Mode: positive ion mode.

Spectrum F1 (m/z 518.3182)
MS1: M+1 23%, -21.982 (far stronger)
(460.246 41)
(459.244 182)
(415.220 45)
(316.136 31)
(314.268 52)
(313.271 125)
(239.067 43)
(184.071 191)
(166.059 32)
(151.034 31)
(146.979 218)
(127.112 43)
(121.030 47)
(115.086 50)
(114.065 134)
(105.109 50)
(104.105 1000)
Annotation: Lipid LPC 16:0 (C24H50NO7P, [M+Na]+); chains and positions are not fixed. Elutes at 2.8 min. CE 39.
Peak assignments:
- m/z 459.244 C21H41NaO7P+
- m/z 313.271 C19H37O3+
- m/z 146.979 C2H5NaO4P+
- m/z 104.105 C5H14NO+

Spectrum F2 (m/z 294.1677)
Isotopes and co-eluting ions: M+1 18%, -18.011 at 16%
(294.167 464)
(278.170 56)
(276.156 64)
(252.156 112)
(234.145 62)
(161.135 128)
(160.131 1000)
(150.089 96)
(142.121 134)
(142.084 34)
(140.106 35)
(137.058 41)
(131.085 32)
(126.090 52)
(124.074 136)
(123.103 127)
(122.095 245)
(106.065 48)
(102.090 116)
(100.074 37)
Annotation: Best ion formula, uncertain: C16H24NO4+. Elutes at 2.8 min. CE 21.
Peak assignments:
- m/z 294.167 C16H24NO4+ (precursor)
- m/z 252.156 C14H22NO3+
- m/z 160.131 C8H18NO2+
- m/z 150.089 C9H12NO+
- m/z 142.121 C8H16NO+
- m/z 137.058 C8H9O2+
- m/z 126.090 C7H12NO+
- m/z 124.074 C7H10NO+
- m/z 122.095 C8H12N+
- m/z 106.065 C7H8N+
- m/z 102.090 C5H12NO+

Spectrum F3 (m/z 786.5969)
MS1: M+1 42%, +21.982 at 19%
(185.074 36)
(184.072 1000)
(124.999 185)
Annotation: Composition C44H85NO8P+; not identified further. Class: Glycerophospholipids. Elutes at 2.9 min. CE 60.
Peak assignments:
- m/z 184.072 C5H15NO4P+
- m/z 124.999 C2H6O4P+

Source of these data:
Organism: Homo sapiens
Mass spectrometer: Agilent 6550 QTOF
Run details: material: follicular fluid; clinical group: unexplained infertility; method: HILIC positive mode; sample source: Follicular fluid; fertility status: UI
Title: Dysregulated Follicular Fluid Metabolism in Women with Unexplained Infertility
